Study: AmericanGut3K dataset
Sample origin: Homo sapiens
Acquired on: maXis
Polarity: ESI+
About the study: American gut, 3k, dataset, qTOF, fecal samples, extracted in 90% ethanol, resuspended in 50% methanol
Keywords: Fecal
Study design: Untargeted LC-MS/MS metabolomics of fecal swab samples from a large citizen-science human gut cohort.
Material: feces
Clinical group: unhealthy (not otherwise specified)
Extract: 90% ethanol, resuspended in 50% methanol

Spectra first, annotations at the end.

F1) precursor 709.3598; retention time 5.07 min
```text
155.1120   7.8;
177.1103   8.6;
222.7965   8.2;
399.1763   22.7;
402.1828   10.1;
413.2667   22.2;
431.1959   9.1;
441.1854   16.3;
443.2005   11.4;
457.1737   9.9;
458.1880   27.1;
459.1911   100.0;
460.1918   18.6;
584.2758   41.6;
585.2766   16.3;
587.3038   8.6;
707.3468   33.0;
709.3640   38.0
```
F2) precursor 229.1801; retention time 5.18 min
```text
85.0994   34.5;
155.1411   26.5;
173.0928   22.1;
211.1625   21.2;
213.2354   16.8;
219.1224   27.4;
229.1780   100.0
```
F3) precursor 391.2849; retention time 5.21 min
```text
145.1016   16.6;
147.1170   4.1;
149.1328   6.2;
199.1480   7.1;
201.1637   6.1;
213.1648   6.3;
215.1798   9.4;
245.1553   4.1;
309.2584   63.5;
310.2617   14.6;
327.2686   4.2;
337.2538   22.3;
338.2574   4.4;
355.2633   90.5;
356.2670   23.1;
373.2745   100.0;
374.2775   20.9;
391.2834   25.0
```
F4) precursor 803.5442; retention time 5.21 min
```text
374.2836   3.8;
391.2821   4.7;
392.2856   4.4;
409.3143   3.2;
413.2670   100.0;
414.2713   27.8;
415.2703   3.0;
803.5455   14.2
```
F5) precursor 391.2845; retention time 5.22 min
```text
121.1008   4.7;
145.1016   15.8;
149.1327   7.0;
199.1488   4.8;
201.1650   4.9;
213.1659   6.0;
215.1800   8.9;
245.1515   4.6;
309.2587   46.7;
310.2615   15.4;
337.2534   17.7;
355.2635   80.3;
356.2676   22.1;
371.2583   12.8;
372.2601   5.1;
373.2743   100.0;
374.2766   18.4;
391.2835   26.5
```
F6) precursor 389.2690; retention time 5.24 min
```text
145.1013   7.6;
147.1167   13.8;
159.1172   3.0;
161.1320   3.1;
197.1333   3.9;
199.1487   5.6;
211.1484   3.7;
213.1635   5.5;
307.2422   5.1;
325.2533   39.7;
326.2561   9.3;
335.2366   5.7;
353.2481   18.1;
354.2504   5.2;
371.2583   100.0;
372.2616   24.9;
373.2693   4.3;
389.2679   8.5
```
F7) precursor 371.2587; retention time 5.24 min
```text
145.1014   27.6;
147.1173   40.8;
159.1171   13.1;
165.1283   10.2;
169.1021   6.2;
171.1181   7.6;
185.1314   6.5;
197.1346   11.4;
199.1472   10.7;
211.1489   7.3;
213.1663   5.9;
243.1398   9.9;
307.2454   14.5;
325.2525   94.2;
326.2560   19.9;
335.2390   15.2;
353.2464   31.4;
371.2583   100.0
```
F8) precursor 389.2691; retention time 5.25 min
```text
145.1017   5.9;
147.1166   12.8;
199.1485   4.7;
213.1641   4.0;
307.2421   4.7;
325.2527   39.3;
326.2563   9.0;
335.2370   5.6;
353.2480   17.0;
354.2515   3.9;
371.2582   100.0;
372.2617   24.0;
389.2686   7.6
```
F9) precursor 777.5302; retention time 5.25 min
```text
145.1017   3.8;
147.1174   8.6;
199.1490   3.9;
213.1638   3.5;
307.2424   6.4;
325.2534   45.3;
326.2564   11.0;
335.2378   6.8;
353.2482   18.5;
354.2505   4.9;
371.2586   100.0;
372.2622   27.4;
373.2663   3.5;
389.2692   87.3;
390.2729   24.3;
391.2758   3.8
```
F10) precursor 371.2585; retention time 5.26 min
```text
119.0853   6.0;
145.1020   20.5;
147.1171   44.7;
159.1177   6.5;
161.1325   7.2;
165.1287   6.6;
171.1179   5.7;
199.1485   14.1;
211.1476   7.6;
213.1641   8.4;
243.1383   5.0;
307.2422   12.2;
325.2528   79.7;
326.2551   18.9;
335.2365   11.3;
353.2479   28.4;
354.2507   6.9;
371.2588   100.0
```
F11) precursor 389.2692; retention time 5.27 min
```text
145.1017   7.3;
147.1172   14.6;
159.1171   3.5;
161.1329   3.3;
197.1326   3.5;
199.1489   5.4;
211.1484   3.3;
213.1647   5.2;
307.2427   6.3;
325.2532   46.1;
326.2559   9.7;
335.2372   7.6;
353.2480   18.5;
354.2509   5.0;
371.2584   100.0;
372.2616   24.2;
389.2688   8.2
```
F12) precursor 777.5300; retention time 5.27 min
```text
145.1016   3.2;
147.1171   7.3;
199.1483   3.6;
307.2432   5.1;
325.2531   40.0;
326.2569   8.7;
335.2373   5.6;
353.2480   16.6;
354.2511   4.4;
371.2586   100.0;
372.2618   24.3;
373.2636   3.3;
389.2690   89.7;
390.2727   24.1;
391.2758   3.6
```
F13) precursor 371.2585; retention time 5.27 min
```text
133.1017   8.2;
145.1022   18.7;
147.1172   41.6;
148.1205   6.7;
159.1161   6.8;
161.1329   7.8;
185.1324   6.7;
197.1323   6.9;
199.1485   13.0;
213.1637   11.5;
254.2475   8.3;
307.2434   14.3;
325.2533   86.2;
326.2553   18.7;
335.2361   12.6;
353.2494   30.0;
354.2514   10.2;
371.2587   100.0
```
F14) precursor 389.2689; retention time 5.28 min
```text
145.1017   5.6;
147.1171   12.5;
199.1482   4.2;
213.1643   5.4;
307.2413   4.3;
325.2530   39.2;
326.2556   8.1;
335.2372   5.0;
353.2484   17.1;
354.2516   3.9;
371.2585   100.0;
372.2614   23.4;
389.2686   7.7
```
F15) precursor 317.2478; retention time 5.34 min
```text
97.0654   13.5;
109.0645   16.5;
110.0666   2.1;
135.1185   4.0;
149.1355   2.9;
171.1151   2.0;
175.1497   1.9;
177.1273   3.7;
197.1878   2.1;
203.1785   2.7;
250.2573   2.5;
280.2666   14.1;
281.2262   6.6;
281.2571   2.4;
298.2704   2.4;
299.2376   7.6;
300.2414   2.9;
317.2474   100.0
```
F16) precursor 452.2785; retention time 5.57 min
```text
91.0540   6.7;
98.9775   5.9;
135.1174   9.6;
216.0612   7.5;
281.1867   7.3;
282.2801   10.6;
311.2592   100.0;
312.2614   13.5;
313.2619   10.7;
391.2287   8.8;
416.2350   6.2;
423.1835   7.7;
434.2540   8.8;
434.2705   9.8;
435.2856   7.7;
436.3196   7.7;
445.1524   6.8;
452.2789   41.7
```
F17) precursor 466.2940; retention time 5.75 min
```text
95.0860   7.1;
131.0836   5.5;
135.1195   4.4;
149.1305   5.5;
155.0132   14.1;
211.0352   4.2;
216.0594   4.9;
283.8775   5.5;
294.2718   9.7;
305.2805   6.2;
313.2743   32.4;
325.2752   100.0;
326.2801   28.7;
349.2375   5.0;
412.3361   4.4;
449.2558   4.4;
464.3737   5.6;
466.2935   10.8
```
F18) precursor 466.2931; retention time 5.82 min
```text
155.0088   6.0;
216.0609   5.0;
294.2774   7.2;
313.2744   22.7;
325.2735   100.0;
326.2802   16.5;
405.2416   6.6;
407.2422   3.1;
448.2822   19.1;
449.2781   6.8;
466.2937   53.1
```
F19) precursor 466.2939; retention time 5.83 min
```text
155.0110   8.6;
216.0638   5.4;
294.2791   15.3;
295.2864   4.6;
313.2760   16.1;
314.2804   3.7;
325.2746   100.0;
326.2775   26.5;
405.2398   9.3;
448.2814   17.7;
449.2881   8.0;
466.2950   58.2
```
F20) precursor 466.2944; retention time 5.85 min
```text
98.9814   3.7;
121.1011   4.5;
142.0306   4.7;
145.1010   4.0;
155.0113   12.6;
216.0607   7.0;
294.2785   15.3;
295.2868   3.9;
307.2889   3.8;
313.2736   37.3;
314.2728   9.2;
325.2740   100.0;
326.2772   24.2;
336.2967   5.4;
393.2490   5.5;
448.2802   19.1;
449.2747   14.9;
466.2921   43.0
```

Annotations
F1 (709.3598): Formula only (level 4): C39H45FN8O4, [M+H]+.
Peak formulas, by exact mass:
- 584.2758 C32H35FN7O3+ loss of C7H11NO
- 709.3640 precursor
F2 (229.1801): Unknown.
F3 (391.2849): [M+H]+ of 12-Ketolithocholic acid (C24H38O4); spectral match. CC(CCC(=O)O)C1CCC2C3CCC4CC(O)CCC4(C)C3CC(=O)C12C.
Peak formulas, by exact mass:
- 145.1016 C11H13+
- 149.1328 C11H17+
- 199.1480 C15H19+ loss of C9H20O4
- 201.1637 C15H21+ loss of C9H18O4
- 215.1798 C16H23+ loss of C8H16O4
- 309.2584 C23H33+ loss of CH6O4
- 327.2686 C23H35O+ loss of CH2O2 + H2O
- 337.2538 C24H33O+ loss of 3 H2O
- 355.2633 C24H35O2+ loss of 2 H2O
- 373.2745 C24H37O3+ loss of H2O
- 391.2834 precursor
F4 (803.5442): Ion formula C48H76NaO8+; adduct and structure open. Likely class: Steroids and steroid derivatives. Estimated probability 1.00.
Peak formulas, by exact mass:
- 391.2821 C22H40NaO4+
- 803.5455 precursor
F5 (391.2845): Tentative: 12-Ketolithocholic acid (C24H38O4, [M+H]+), CC(CCC(=O)O)C1CCC2C3CCC4CC(O)CCC4(C)C3CC(=O)C12C, or a close isomer.
Peak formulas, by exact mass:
- 145.1016 C11H13+
- 149.1327 C11H17+
- 199.1488 C15H19+ loss of C9H20O4
- 215.1800 C16H23+ loss of C8H16O4
- 309.2587 C23H33+ loss of CH6O4
- 337.2534 C24H33O+ loss of 3 H2O
- 355.2635 C24H35O2+ loss of 2 H2O
- 373.2743 C24H37O3+ loss of H2O
- 391.2835 precursor
F6 (389.2690): Ion formula C24H37O4+; adduct and structure open. Likely class: Steroids and steroid derivatives.
Peak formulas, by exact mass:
- 145.1013 C11H13+
- 147.1167 C11H15+
- 199.1487 C15H19+ loss of C9H18O4
- 213.1635 C16H21+ loss of C8H16O4
- 307.2422 C23H31+ loss of CH6O4
- 325.2533 C23H33O+ loss of CH2O2 + H2O
- 335.2366 C24H31O+ loss of 3 H2O
- 353.2481 C24H33O2+ loss of 2 H2O
- 371.2583 C24H35O3+ loss of H2O
- 389.2679 precursor
F7 (371.2587): Ion formula C24H35O3+; adduct and structure open. Likely class: Steroids and steroid derivatives. Estimated probability 1.00.
Peak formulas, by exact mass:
- 145.1014 C11H13+
- 147.1173 C11H15+
- 159.1171 C12H15+
- 169.1021 C13H13+
- 185.1314 C14H17+ loss of C10H18O3
- 199.1472 C15H19+ loss of C9H16O3
- 211.1489 C16H19+ loss of C8H16O3
- 325.2525 C23H33O+ loss of CH2O2
- 353.2464 C24H33O2+ loss of H2O
- 371.2583 precursor
Structure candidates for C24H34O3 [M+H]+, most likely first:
- CC(CCC(=O)O)C1CCC2C3C=CC4C=CCCC4(C)C3CC(=O)C12C (in silico) (0.10)
- 3-Oxo-5beta-chola-8(14),11-dien-24-oic Acid, CC(CCC(=O)O)C1CCC2=C3CCC4CC(=O)CCC4(C)C3C=CC21C (0.04)
- not listed (0.86)
F8 (389.2691): Ion formula C24H37O4+; adduct and structure open. Likely class: Steroids and steroid derivatives. Estimated probability 1.00.
Peak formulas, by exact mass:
- 145.1017 C11H13+
- 147.1166 C11H15+
- 199.1485 C15H19+ loss of C9H18O4
- 213.1641 C16H21+ loss of C8H16O4
- 307.2421 C23H31+ loss of CH6O4
- 325.2527 C23H33O+ loss of CH2O2 + H2O
- 335.2370 C24H31O+ loss of 3 H2O
- 353.2480 C24H33O2+ loss of 2 H2O
- 371.2582 C24H35O3+ loss of H2O
- 389.2686 precursor
F9 (777.5302): Ion formula C48H73O8+; adduct and structure open. Likely class: Steroids and steroid derivatives. Estimated probability 1.00.
Peak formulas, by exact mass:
- 147.1174 C11H15+
- 307.2424 C23H31+
- 325.2534 C23H33O+
- 335.2378 C24H31O+
- 353.2482 C24H33O2+
- 371.2586 C24H35O3+
- 389.2692 C24H37O4+
F10 (371.2585): Ion formula C24H35O3+; adduct and structure open. Likely class: Steroids and steroid derivatives. Estimated probability 1.00.
Peak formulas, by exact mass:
- 119.0853 C9H11+
- 145.1020 C11H13+
- 147.1171 C11H15+
- 159.1177 C12H15+
- 161.1325 C12H17+
- 199.1485 C15H19+ loss of C9H16O3
- 211.1476 C16H19+ loss of C8H16O3
- 213.1641 C16H21+ loss of C8H14O3
- 243.1383 C16H19O2+ loss of C8H16O
- 307.2422 C23H31+ loss of CH2O2 + H2O
- 325.2528 C23H33O+ loss of CH2O2
- 335.2365 C24H31O+ loss of 2 H2O
- 353.2479 C24H33O2+ loss of H2O
- 371.2588 precursor
F11 (389.2692): Ion formula C24H37O4+; adduct and structure open. Likely class: Steroids and steroid derivatives. Estimated probability 1.00.
Peak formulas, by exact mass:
- 145.1017 C11H13+
- 147.1172 C11H15+
- 199.1489 C15H19+ loss of C9H18O4
- 307.2427 C23H31+ loss of CH6O4
- 325.2532 C23H33O+ loss of CH2O2 + H2O
- 335.2372 C24H31O+ loss of 3 H2O
- 353.2480 C24H33O2+ loss of 2 H2O
- 371.2584 C24H35O3+ loss of H2O
- 389.2688 precursor
F12 (777.5300): Ion formula C48H73O8+; adduct and structure open. Likely class: Steroids and steroid derivatives.
Peak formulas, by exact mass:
- 147.1171 C11H15+
- 325.2531 C23H33O+
- 335.2373 C24H31O+
- 353.2480 C24H33O2+
- 371.2586 C24H35O3+
- 389.2690 C24H37O4+
F13 (371.2585): Ion formula C24H35O3+; adduct and structure open. Likely class: Steroids and steroid derivatives.
Peak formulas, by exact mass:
- 133.1017 C10H13+
- 147.1172 C11H15+
- 159.1161 C12H15+
- 161.1329 C12H17+
- 185.1324 C14H17+ loss of C10H18O3
- 197.1323 C15H17+ loss of C9H18O3
- 199.1485 C15H19+ loss of C9H16O3
- 213.1637 C16H21+ loss of C8H14O3
- 325.2533 C23H33O+ loss of CH2O2
- 335.2361 C24H31O+ loss of 2 H2O
- 371.2587 precursor
F14 (389.2689): Ion formula C24H37O4+; adduct and structure open.
Peak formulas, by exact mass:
- 145.1017 C11H13+
- 147.1171 C11H15+
- 199.1482 C15H19+ loss of C9H18O4
- 213.1643 C16H21+ loss of C8H16O4
- 307.2413 C23H31+ loss of CH6O4
- 325.2530 C23H33O+ loss of CH2O2 + H2O
- 335.2372 C24H31O+ loss of 3 H2O
- 353.2484 C24H33O2+ loss of 2 H2O
- 371.2585 C24H35O3+ loss of H2O
- 389.2686 precursor
F15 (317.2478): Ion formula C21H33O2+; adduct and structure open. Likely class: Steroids and steroid derivatives.
Peak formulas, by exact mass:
- 97.0654 C6H9O+
- 109.0645 C7H9O+
- 177.1273 C12H17O+ loss of C9H16O
- 203.1785 C15H23+ loss of C6H10O2
- 281.2262 C21H29+ loss of 2 H2O
- 299.2376 C21H31O+ loss of H2O
- 317.2474 precursor
Structure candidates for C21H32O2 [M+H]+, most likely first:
- 20-hydroxypregn-4-en-3-one, CC(O)C1CCC2C3CCC4=CC(=O)CCC4(C)C3CCC12C (0.21)
- Ethyltestosterone, CCC1(O)CCC2C3CCC4=CC(=O)CCC4(C)C3CCC21C (0.13)
- Norboletone, CCC1(O)CCC2C3CCC4=CC(=O)CCC4C3CCC21CC (0.08)
- Calusterone, CC1CC2=CC(=O)CCC2(C)C2CCC3(C)C(CCC3(C)O)C12 (0.06)
- CCC12CCC3C(CCC4=CC(=O)CCC43C)C1CCC2(C)O (0.04)
- not listed (0.48)
F16 (452.2785): lysophosphatidylethanolamine; LPE 16:1; C21H42NO7P; [M+H]+. The chain is known only by its carbons and double bonds.
Peak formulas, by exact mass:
- 91.0540 C7H7+
- 135.1174 C10H15+
- 281.1867 C13H30O4P+ loss of C8H13NO3
- 282.2801 C18H36NO+ loss of C3H7O6P
- 311.2592 C19H35O3+ loss of C2H8NO4P
- 452.2789 precursor
F17 (466.2940): lysophosphatidylethanolamine; LPE 17:1; C22H44NO7P; [M+H]+.
Peak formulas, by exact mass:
- 95.0860 C7H11+
- 313.2743 C19H37O3+ loss of C3H8NO4P
- 349.2375 C21H33O4+ loss of CH12NO3P
- 466.2935 precursor
F18 (466.2931): [M+H]+ of LPE 17:1, C22H44NO7P (rule-based lipid annotation). Double-bond position and branching are not determined.
Peak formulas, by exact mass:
- 313.2744 C19H37O3+ loss of C3H8NO4P
- 325.2735 C20H37O3+ loss of C2H8NO4P
- 448.2822 C22H43NO6P+ loss of H2O
- 466.2937 precursor
F19 (466.2939): Lipid: LPE 17:1 (C22H44NO7P, [M+H]+).
Peak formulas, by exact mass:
- 155.0110 C3H8O5P+
- 216.0638 C5H15NO6P+
- 294.2791 C19H36NO+ loss of C3H9O6P
- 325.2746 C20H37O3+ loss of C2H8NO4P
- 405.2398 C20H38O6P+ loss of C2H7NO
- 448.2814 C22H43NO6P+ loss of H2O
- 466.2950 precursor
F20 (466.2944): Lipid: LPE 17:1 (C22H44NO7P, [M+H]+).
Peak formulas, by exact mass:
- 121.1011 C9H13+
- 145.1010 C11H13+
- 155.0113 C3H8O5P+
- 294.2785 C19H36NO+ loss of C3H9O6P
- 313.2736 C19H37O3+ loss of C3H8NO4P
- 325.2740 C20H37O3+ loss of C2H8NO4P
- 448.2802 C22H43NO6P+ loss of H2O
- 466.2921 precursor
